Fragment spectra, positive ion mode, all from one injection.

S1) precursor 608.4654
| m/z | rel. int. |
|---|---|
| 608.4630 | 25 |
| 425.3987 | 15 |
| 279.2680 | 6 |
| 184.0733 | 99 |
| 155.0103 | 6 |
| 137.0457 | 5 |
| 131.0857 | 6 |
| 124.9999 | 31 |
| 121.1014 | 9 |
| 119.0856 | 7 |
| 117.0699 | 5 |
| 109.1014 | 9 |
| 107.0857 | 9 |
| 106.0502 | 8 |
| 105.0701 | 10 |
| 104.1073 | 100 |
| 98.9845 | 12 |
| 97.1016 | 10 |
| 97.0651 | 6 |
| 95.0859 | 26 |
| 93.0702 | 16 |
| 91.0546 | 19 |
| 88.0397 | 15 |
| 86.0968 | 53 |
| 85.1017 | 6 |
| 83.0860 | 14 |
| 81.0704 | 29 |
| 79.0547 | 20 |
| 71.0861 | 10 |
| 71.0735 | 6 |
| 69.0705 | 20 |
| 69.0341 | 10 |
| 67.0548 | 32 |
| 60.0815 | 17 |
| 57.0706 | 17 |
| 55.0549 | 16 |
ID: Assigned ions: 184.0733 C5H15NO4P+, 104.1073 C5H14NO+, 86.0968 C5H12N+, 67.0548 C5H7+. Fragments are those of a lysophosphatidylcholine. Mass fits LPC 24:0, C32H66NO7P, as [M+H]+. RT 3.8 min.

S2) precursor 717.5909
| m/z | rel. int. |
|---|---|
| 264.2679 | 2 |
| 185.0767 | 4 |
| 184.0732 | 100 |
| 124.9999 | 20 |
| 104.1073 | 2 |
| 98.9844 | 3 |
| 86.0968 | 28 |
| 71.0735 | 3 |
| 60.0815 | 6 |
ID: Peaks explained: 184.0732 C5H15NO4P+, 86.0968 C5H12N+. sphingomyelin; SM 35:1;O2; C40H81N2O6P; [M+H]+. RT 3.8 min.

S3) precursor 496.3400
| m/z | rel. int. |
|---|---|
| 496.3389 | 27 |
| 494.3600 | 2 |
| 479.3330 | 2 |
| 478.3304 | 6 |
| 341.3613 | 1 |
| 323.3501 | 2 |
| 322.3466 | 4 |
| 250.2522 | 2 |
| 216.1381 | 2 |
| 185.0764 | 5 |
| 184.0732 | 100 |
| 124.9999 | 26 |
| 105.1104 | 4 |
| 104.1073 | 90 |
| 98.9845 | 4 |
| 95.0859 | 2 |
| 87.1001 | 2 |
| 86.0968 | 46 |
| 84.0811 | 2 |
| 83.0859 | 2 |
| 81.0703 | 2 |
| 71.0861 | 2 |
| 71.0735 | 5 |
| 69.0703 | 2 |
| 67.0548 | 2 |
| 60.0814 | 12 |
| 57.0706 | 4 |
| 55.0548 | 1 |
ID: Main product ions: 184.0732 C5H15NO4P+, 124.9999 C2H6O4P+, 104.1073 C5H14NO+, 86.0968 C5H12N+. Lipid: LPC 16:0 (C24H50NO7P, [M+H]+). RT 3.8 min.

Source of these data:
Species: Mus musculus
MS platform: Q Exactive Plus
Time: 10 days of treatment
Intestine segment position: B
Health: uninfected
Treatment: none (uninfected)
Material: large intestine tissue
Title: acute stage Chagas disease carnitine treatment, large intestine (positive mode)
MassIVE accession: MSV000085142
